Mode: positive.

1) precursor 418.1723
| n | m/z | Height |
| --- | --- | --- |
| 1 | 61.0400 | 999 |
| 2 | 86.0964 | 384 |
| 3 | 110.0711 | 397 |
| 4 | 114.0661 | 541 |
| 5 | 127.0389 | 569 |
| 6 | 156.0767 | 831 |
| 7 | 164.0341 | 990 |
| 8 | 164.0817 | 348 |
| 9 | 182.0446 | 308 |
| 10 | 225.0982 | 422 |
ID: C19H24N5O6+; most likely C19H23N5O6 as [M+H]+. No structure assigned. Likely class: Polypeptides. Eluted at 0.7 min.
Chance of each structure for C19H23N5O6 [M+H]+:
NC(CC(=O)O)C(=O)NC(Cc1cnc[nH]1)C(=O)NC(Cc1ccccc1)C(=O)O: 43%
NC(CC(=O)O)C(=O)NC(Cc1ccccc1)C(=O)NC(Cc1cnc[nH]1)C(=O)O: 3%
none of these: 54%

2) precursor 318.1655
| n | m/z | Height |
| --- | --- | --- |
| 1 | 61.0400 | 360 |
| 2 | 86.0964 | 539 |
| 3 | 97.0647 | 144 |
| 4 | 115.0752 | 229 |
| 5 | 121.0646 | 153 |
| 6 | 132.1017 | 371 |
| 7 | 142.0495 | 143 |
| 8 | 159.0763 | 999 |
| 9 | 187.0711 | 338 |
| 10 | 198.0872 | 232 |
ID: Peaks explained: 159.0763 C6H11N2O3+, 132.1017 C6H14NO2+, 86.0964 C5H12N+. C13H24N3O6+; most likely C13H23N3O6 as [M+H]+. No structure assigned. Eluted at 0.8 min.

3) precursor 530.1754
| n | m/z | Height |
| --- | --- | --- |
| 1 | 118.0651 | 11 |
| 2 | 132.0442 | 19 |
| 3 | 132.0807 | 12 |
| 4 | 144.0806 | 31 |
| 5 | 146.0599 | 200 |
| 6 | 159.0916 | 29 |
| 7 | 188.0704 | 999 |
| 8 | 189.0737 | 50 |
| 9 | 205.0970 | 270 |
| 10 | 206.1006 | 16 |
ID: Unassigned. Eluted at 0.8 min.

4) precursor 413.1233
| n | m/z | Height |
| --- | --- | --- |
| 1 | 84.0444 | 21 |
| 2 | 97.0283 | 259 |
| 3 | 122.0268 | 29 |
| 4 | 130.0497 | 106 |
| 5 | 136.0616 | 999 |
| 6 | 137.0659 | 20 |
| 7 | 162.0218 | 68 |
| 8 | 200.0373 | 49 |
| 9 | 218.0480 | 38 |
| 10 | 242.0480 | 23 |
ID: Fragments: 136.0616 C5H6N5+, 97.0283 C5H5O2+. C15H21N6O6S+; most likely C15H20N6O6S as [M+H]+. No structure assigned. Likely class: 5'-deoxyribonucleosides. Eluted at 0.5 min.
Chance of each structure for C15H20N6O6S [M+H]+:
CC(=O)NC(CSCC1OC(n2cnc3c(N)ncnc32)C(O)C1O)C(=O)O (in silico): 22%
none of these: 78%

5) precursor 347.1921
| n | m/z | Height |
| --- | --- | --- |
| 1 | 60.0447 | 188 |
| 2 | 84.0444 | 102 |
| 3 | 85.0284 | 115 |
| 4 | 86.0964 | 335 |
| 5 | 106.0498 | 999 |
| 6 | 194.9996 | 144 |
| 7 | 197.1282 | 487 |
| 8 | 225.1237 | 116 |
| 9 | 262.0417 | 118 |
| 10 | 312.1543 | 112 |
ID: Assigned ions: 197.1282 C10H17N2O2+, 106.0498 C3H8NO3+, 86.0964 C5H12N+. C14H27N4O6+; most likely C14H23N3O6 as [M+NH4]+. No structure assigned. Eluted at 1.1 min.
Chance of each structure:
Gln-Ile-Ser, CCC(C)C(NC(=O)C(N)CCC(N)=O)C(=O)NC(CO)C(=O)O as [M+H]+: 5%
Gln-Leu-Ser, CC(C)CC(NC(=O)C(N)CCC(N)=O)C(=O)NC(CO)C(=O)O as [M+H]+: 5%
CC(C)CC(NC(=O)C1CCC(=O)N1)C(=O)NC(CO)C(=O)O as [M+NH4]+ (in silico): 4%
none of these: 86%

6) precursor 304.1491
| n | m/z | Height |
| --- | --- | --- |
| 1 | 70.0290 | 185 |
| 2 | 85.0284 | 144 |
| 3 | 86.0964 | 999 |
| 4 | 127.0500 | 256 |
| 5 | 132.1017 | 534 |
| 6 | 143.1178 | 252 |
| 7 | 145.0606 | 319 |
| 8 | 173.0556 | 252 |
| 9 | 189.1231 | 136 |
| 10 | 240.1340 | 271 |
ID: C12H22N3O6+; most likely C12H21N3O6 as [M+H]+. No structure assigned. Likely class: Polypeptides. Eluted at 0.7 min.
Chance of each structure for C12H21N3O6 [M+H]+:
Asp-Gly-Leu, CC(C)CC(NC(=O)CNC(=O)C(N)CC(=O)O)C(=O)O: 16%
Asp-Gly-Ile, CCC(C)C(NC(=O)CNC(=O)C(N)CC(=O)O)C(=O)O: 9%
none of these: 75%

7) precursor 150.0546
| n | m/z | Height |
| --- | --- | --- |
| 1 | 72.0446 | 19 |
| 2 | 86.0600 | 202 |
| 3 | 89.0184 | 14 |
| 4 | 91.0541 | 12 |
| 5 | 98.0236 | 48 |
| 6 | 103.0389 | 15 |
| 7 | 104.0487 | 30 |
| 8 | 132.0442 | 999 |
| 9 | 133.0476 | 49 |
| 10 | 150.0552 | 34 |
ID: Ion formula C8H8NO2+; adduct and structure open. Eluted at 0.7 min.

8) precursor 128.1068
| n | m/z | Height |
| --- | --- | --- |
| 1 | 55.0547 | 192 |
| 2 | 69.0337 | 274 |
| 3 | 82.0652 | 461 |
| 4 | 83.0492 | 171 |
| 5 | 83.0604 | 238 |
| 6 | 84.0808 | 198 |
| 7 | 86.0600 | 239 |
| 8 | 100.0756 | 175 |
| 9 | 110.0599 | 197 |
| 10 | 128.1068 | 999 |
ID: Ion formula C7H14NO+; adduct and structure open. Eluted at 1.0 min.

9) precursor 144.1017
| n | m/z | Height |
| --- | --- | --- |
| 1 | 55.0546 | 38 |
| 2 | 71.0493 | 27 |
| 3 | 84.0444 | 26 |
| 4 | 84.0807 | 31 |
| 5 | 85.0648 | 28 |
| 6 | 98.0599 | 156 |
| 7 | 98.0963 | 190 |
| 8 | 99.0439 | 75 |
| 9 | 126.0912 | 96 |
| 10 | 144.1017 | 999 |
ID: Ion formula C7H14NO2+; adduct and structure open. Eluted at 0.8 min.

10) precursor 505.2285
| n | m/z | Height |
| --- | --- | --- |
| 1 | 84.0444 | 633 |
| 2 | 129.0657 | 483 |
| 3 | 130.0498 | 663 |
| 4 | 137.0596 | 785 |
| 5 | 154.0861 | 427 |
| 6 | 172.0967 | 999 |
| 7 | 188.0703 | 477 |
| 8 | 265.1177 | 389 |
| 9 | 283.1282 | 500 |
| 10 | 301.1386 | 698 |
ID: Fragments: 301.1386 C13H21N2O6+, 172.0967 C8H14NO3+, 137.0596 C8H9O2+. C24H33N4O8+; most likely C24H32N4O8 as [M+H]+. No structure assigned. Eluted at 0.9 min.

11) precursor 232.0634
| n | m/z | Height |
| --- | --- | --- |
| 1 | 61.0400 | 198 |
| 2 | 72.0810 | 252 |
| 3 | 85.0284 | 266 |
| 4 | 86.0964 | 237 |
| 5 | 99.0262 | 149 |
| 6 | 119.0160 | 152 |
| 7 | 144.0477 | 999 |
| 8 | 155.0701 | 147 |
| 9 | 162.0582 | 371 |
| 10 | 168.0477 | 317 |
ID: Ion formula C9H14NO4S+; adduct and structure open. Eluted at 1.0 min.
Chance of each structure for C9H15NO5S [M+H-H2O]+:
CC(=O)NC(CSCC(C)C(=O)O)C(=O)O: 7%
CC(=O)NC(CSCCCC(=O)O)C(=O)O (in silico): 3%
none of these: 90%

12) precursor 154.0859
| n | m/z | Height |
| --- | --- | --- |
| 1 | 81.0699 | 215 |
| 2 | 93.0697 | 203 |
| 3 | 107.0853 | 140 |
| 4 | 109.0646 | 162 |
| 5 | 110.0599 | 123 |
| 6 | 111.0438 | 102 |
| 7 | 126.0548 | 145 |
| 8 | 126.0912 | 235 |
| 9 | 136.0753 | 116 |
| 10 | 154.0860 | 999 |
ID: Assigned ions: 126.0912 C7H12NO+, 109.0646 C7H9O+, 93.0697 C7H9+, 81.0699 C6H9+. Best ion formula, uncertain: C8H12NO2+. Eluted at 1.0 min.

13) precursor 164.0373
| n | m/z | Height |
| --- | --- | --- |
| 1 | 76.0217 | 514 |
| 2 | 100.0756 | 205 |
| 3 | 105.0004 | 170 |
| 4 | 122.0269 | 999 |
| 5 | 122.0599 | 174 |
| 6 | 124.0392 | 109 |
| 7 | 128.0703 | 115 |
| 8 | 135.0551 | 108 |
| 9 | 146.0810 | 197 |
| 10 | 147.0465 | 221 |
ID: Peaks explained: 122.0269 C3H8NO2S+, 100.0756 C5H10NO+, 76.0217 C2H6NS+. C5H10NO3S+; most likely C5H9NO3S as [M+H]+. No structure assigned. Likely class: Carboxylic acids and derivatives. Eluted at 0.9 min.
Chance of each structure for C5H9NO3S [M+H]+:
N-acetyl-l-cysteine, CC(=O)NC(CS)C(=O)O: 28%
S-Acetyl-Cysteine, CC(=O)SCC(N)C(=O)O: 8%
none of these: 64%

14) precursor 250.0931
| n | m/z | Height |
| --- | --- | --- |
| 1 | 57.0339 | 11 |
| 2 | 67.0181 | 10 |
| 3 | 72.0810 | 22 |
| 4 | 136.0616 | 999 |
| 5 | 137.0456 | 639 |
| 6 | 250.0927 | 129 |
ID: C10H12N5O3+; most likely C10H11N5O3 as [M+H]+. No structure assigned. Eluted at 0.5 min.
Chance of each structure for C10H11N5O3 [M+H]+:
Nc1ncnc2c1ncn2C1OC(CO)C2OC21: 11%
Nc1ncnc2c1ncn2C1C=C(O)C(CO)O1 (in silico): 7%
Nc1ncnc2c1ncn2C1OC(CO)=CC1O: 6%
2-(6-aminopurin-9-yl)-5-methylideneoxolane-3,4-diol, C=C1OC(n2cnc3c(N)ncnc32)C(O)C1O: 3%
none of these: 73%

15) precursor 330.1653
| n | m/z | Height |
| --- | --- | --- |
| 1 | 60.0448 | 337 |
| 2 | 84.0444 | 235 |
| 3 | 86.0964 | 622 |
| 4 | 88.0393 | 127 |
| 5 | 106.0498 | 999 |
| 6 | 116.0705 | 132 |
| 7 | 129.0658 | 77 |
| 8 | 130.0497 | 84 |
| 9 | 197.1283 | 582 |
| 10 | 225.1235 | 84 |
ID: Fragments: 197.1283 C10H17N2O2+, 106.0498 C3H8NO3+, 86.0964 C5H12N+. Ion formula C14H24N3O6+; adduct and structure open. Eluted at 1.0 min.

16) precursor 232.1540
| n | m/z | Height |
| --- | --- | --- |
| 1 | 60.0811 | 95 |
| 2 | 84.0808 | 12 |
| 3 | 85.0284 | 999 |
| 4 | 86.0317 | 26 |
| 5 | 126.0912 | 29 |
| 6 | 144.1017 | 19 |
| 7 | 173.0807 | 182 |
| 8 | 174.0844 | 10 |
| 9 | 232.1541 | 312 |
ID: Peaks explained: 173.0807 C8H13O4+, 85.0284 C4H5O2+, 60.0811 C3H10N+. CAR 4:0, C11H21NO4, [M+H]+ (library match). Compound class: acylcarnitine. Eluted at 0.5 min.

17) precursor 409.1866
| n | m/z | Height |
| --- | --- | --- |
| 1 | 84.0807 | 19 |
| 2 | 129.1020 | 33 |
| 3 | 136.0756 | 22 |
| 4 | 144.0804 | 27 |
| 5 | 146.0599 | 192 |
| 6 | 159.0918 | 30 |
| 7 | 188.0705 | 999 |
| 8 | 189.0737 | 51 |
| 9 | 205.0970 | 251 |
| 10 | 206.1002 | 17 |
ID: Ion formula C22H25N4O4+; adduct and structure open. Likely class: Indoles and derivatives. Eluted at 0.8 min.
Chance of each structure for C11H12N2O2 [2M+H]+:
Tryptophan, NC(Cc1c[nH]c2ccccc12)C(=O)O: 30%
none of these: 70%

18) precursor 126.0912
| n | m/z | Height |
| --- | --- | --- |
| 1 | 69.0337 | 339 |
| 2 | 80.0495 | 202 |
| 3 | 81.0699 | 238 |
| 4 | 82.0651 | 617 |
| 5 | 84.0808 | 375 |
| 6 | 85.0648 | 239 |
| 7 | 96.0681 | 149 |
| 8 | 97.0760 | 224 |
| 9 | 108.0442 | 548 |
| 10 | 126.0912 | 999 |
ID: Ion formula C7H12NO+; adduct and structure open. Eluted at 0.5 min.

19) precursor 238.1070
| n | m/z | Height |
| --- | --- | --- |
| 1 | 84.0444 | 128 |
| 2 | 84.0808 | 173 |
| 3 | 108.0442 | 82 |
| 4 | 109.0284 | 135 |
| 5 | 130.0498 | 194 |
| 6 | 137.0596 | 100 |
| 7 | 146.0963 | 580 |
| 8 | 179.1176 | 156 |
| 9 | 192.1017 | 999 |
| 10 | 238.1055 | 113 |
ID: C12H16NO4+; most likely C12H15NO4 as [M+H]+. No structure assigned. Likely class: Carboxylic acids and derivatives. Eluted at 0.6 min.

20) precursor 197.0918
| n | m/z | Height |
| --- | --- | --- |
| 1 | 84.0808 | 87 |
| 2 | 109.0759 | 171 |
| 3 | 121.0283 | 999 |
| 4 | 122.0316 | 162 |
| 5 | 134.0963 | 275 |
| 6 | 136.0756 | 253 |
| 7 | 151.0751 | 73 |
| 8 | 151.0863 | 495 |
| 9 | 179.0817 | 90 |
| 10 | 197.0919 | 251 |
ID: Assigned ions: 179.0817 C9H11N2O2+, 151.0863 C8H11N2O+, 136.0756 C8H10NO+, 121.0283 C7H5O2+, 109.0759 C6H9N2+, 84.0808 C5H10N+. Ion formula C9H13N2O3+; adduct and structure open. Eluted at 0.9 min.

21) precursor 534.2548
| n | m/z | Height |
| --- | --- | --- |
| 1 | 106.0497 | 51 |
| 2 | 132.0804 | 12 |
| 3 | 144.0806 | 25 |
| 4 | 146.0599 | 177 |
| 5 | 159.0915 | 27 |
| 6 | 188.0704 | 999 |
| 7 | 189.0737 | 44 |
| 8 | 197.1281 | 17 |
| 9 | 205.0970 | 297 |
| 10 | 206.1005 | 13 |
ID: Main product ions: 205.0970 C11H13N2O2+, 188.0704 C11H10NO2+, 146.0599 C9H8NO+. Ion formula C25H36N5O8+; adduct and structure open. Eluted at 1.0 min.

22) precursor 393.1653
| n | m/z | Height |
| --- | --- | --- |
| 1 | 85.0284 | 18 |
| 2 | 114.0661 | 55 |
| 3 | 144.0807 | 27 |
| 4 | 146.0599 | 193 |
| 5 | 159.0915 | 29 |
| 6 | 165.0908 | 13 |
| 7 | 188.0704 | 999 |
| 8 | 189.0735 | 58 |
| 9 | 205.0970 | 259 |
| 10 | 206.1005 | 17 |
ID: Not annotated. Eluted at 0.8 min.

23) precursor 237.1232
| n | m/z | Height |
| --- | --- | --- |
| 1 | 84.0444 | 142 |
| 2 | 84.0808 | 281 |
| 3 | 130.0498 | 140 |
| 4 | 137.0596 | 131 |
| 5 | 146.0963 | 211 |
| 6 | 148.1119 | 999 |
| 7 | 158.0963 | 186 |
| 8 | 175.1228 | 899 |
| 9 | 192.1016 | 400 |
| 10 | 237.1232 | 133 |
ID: Ion formula C12H17N2O3+; adduct and structure open. Eluted at 0.6 min.
Chance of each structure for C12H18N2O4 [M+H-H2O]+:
pyrraline, NC(CCCCn1c(C=O)ccc1CO)C(=O)O: 25%
none of these: 75%

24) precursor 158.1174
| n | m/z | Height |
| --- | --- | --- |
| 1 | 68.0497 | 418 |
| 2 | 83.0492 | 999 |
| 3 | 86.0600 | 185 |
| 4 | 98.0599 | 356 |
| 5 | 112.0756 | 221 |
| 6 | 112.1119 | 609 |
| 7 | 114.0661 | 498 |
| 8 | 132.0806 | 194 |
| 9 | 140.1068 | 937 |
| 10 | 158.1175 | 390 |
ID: Fragments: 140.1068 C8H14NO+, 112.1119 C7H14N+, 83.0492 C5H7O+, 68.0497 C4H6N+. Ion formula C8H16NO2+; adduct and structure open. Eluted at 1.0 min.

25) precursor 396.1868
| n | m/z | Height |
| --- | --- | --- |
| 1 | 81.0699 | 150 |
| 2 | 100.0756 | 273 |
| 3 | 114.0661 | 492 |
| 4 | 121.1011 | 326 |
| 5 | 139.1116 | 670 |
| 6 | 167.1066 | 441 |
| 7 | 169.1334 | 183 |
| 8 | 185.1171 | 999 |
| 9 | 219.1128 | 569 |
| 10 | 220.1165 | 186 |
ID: Ion formula C16H30NO10+; adduct and structure open. Eluted at 0.6 min.

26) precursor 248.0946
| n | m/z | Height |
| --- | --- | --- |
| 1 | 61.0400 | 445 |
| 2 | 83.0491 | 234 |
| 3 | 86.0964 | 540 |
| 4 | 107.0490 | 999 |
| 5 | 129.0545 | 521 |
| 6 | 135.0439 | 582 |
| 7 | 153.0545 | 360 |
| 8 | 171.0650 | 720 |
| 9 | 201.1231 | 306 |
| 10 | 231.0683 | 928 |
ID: Assigned ions: 231.0683 C10H15O4S+, 107.0490 C7H7O+. Ion formula C10H18NO4S+; adduct and structure open. Eluted at 0.9 min.

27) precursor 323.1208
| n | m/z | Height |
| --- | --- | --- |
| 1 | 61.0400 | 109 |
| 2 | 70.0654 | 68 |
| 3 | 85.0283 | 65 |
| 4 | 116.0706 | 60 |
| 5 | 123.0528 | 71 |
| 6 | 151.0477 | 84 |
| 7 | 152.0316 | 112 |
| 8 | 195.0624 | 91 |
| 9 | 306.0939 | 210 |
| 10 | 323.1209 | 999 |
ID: Peaks explained: 306.0939 C13H17NNaO6+, 195.0624 C8H12NaO4+, 152.0316 C5H7NNaO3+. C13H20N2NaO6+; most likely C13H20N2O6 as [M+Na]+. No structure assigned. Eluted at 0.8 min.

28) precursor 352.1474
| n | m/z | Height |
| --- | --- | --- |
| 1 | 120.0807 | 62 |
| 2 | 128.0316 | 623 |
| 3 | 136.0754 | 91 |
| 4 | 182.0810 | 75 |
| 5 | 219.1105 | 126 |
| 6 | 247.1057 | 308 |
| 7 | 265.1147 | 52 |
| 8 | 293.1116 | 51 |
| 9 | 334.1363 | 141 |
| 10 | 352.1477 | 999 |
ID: C14H23N3NaO6+; most likely C14H23N3O6 as [M+Na]+. No structure assigned. Eluted at 1.0 min.

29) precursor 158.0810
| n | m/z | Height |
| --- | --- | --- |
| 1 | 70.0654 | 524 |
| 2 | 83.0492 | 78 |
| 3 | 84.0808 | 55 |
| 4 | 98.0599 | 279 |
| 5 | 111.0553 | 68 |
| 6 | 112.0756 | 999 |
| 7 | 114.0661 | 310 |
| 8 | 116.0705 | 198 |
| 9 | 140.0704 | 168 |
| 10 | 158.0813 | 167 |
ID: Fragments: 116.0705 C5H10NO2+, 112.0756 C6H10NO+, 98.0599 C5H8NO+, 70.0654 C4H8N+. Ion formula C7H12NO3+; adduct and structure open. Eluted at 0.6 min.

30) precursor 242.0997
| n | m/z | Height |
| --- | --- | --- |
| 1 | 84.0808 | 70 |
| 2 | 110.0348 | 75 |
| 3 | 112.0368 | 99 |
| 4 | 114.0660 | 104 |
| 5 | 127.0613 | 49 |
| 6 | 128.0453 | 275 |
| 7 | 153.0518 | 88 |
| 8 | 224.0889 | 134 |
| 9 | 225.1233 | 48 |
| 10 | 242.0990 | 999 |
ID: Peaks explained: 224.0889 C9H15NNaO4+, 153.0518 C6H10NaO3+, 112.0368 C3H7NNaO2+, 84.0808 C5H10N+. C9H17NNaO5+; most likely C9H17NO5 as [M+Na]+. No structure assigned. Eluted at 0.5 min.
Chance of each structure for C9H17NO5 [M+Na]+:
pantothenic acid, CC(C)(CO)C(O)C(=O)NCCC(=O)O: 23%
none of these: 77%

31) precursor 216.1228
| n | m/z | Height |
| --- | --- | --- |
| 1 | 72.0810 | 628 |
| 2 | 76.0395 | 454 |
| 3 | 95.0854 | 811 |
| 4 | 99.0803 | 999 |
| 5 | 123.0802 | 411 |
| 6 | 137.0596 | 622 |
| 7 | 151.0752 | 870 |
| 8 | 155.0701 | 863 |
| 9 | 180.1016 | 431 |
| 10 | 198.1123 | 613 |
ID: C10H18NO4+; most likely C10H17NO4 as [M+H]+. No structure assigned. Likely class: Carboxylic acids and derivatives. Eluted at 1.0 min.

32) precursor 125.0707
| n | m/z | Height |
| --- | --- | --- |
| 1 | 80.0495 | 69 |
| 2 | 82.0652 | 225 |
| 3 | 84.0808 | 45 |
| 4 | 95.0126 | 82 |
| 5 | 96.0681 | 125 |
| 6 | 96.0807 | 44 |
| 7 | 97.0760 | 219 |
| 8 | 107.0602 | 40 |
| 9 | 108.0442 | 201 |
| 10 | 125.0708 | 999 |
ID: Peaks explained: 108.0442 C6H6NO+, 107.0602 C6H7N2+, 97.0760 C5H9N2+, 82.0652 C5H8N+, 80.0495 C5H6N+. C6H9N2O+; most likely C6H8N2O as [M+H]+. No structure assigned. Eluted at 0.6 min.

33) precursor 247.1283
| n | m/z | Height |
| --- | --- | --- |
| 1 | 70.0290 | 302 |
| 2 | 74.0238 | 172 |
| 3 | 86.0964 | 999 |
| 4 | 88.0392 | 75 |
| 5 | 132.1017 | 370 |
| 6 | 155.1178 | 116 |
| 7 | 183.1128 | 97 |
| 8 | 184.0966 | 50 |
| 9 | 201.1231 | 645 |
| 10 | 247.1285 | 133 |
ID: Peaks explained: 201.1231 C9H17N2O3+, 155.1178 C8H15N2O+, 132.1017 C6H14NO2+, 86.0964 C5H12N+, 74.0238 C2H4NO2+, 70.0290 C3H4NO+. C10H19N2O5+; most likely C10H18N2O5 as [M+H]+. No structure assigned. Eluted at 0.5 min.
Chance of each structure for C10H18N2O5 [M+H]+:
beta-Aspartylleucine, CC(C)CC(NC(=O)CC(N)C(=O)O)C(=O)O: 43%
Asp-Ile, CCC(C)C(NC(=O)C(N)CC(=O)O)C(=O)O: 3%
none of these: 54%

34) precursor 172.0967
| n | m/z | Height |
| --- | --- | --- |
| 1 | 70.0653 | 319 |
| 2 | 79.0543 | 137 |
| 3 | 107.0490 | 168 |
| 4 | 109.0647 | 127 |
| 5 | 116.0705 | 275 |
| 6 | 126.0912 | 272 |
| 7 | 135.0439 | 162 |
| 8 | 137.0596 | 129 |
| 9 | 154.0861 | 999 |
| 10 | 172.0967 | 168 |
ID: Assigned ions: 154.0861 C8H12NO2+, 116.0705 C5H10NO2+, 70.0653 C4H8N+. Ion formula C8H14NO3+; adduct and structure open. Eluted at 1.0 min.

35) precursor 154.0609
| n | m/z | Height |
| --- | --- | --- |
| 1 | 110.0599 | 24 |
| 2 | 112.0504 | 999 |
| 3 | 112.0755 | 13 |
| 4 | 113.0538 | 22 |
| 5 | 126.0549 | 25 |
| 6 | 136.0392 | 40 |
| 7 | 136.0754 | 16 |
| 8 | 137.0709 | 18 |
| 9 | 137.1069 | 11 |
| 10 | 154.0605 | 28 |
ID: C6H8N3O2+; most likely C6H7N3O2 as [M+H]+. No structure assigned. Eluted at 0.5 min.
Chance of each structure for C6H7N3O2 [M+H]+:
N-(2-oxo-1H-pyrimidin-6-yl)acetamide, CC(=O)Nc1ccnc(=O)[nH]1: 48%
none of these: 52%

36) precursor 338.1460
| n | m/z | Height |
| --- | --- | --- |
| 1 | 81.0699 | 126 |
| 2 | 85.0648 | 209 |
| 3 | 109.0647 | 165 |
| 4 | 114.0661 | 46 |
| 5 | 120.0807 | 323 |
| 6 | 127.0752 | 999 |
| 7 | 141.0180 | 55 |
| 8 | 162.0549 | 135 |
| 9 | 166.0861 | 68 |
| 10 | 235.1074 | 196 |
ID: Peaks explained: 166.0861 C9H12NO2+, 162.0549 C9H8NO2+, 127.0752 C7H11O2+, 109.0647 C7H9O+, 85.0648 C5H9O+, 81.0699 C6H9+. Ion formula C13H24NO9+; adduct and structure open. Eluted at 0.9 min.

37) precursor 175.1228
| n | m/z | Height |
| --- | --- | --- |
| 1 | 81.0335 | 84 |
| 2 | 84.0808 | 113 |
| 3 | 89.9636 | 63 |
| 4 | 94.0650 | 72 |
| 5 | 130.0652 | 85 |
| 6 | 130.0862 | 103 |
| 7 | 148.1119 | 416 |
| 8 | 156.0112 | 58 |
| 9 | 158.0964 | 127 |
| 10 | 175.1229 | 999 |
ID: Ion formula C11H15N2+; adduct and structure open. Possibly formed in the source. Eluted at 0.6 min.

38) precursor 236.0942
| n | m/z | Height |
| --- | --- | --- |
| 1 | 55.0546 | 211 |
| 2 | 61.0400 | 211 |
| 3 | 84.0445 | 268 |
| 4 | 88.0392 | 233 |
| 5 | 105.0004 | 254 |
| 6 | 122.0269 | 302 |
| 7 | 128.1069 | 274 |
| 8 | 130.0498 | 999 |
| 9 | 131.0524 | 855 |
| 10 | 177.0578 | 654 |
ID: Assigned ions: 177.0578 C7H13O3S+, 131.0524 C6H11OS+, 130.0498 C5H8NO3+, 122.0269 C3H8NO2S+. C9H18NO4S+; most likely C9H17NO4S as [M+H]+. No structure assigned. Likely class: Carboxylic acids and derivatives. Eluted at 1.0 min.
Chance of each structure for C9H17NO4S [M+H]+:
2-acetamido-3-(4-hydroxybutan-2-ylsulfanyl)propanoic acid, CC(=O)NC(CSC(C)CCO)C(=O)O: 12%
CC(=O)NC(CSCC(C)CO)C(=O)O: 5%
none of these: 83%

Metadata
Sample origin: Homo sapiens
Acquired on: Q Exactive
Method: C18 RP-UHPLC, positive mode, Q Exactive
Material: urine
Clinical group: no diabetes, overweight
Dataset: IIN - Seed Urine Data
Tags: Urine, Diabetes, Human
Repository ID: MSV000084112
